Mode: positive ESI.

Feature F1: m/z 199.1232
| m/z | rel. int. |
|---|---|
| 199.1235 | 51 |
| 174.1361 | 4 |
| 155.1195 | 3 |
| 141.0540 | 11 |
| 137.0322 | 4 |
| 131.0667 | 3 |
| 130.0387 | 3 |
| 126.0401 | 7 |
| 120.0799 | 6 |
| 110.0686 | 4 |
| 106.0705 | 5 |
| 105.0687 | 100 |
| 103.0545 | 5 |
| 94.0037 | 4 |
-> Ion C13H15N2+, likely [M+H]+ of C13H14N2; structure open. (p = 0.95). Retention time: 77 s.
Possible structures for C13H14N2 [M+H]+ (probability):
1-[(3-methylphenyl)methyl]pyridin-4-imine, Cc1cccc(Cn2ccc(=N)cc2)c1 0.14
1-[(4-methylphenyl)methyl]pyridin-4-imine, Cc1ccc(Cn2ccc(=N)cc2)cc1 0.11
1-[(2-methylphenyl)methyl]pyridin-4-imine, Cc1ccccc1Cn1ccc(=N)cc1 0.10
other 0.65
Peak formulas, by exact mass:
199.1235 precursor
120.0799 C8H10N+ loss of C5H5N
105.0687 C8H9+ loss of C5H6N2
103.0545 C8H7+ loss of C5H8N2

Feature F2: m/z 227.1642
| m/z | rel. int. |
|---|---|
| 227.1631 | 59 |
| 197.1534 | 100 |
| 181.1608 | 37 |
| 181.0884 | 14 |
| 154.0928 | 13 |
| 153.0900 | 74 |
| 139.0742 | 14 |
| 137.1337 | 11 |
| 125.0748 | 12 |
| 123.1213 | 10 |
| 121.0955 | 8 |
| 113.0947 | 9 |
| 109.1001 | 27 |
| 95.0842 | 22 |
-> The ion is C13H23O3+. (p = 0.99). Retention time: 202 s.
Possible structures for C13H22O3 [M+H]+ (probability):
Fresh decan-2-one, CC1CCC(C(C)C)C2(C1)OC(=O)C(C)O2 0.29
CC(C)=CC1CCC2(OCCO2)C1(C)CO 0.04
other 0.67
Peak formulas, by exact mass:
227.1631 precursor
197.1534 C12H21O2+ loss of CH2O
153.0900 C9H13O2+ loss of C4H10O
139.0742 C8H11O2+ loss of C5H12O
113.0947 C7H13O+
109.1001 C8H13+
95.0842 C7H11+

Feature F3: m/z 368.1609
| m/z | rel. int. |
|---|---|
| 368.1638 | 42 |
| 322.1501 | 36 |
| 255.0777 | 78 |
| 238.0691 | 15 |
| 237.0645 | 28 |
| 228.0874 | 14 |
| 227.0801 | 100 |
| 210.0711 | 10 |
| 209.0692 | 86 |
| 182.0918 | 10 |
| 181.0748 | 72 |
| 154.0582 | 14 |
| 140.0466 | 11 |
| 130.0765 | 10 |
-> Ion C20H22N3O4+, likely [M+H]+ of C20H21N3O4; structure open. (p = 0.97). Retention time: 232 s.
Possible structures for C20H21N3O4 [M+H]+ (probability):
CC(=O)c1nc(C(=O)NC(CC(C)C)C(=O)O)cc2c1[nH]c1ccccc12 (in silico) 0.10
CCC(C)C(NC(=O)c1cc2c([nH]c3ccccc32)c(C(C)=O)n1)C(=O)O (in silico) 0.03
other 0.87
Peak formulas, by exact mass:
237.0645 C14H9N2O2+
228.0874 C13H12N2O2+•
227.0801 C13H11N2O2+
209.0692 C13H9N2O+
182.0918 C8H12N3O2+
181.0748 C12H9N2+
140.0466 C7H8O3+•

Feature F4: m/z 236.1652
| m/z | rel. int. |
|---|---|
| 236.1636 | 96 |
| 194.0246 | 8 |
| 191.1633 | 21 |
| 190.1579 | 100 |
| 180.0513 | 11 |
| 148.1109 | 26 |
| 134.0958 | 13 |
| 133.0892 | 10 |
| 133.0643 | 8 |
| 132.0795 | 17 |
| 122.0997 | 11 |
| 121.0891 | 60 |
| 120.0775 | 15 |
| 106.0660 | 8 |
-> Ion C14H22NO2+, likely [M+H]+ of C14H21NO2; structure open. Class: Carboxylic acids and derivatives. (p = 0.92). Retention time: 234 s.
Peak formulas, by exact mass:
236.1636 precursor
190.1579 C13H20N+ loss of CH2O2
148.1109 C10H14N+ loss of C4H8O2
134.0958 C9H12N+
133.0892 C9H11N+•
133.0643 C9H9O+
132.0795 C9H10N+
121.0891 C8H11N+•

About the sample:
Organism listed for the study: Homo sapiens
Mass spectrometer: maXis
Setting: anaerobic
Extract: SPE, 100% methanol elution
Medium: tryptic soy broth
Method: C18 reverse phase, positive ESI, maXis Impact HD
Material: culture supernatant
Strain: Bacteroides ovatus 3 8 47FAA
Project: HMP cultures full set
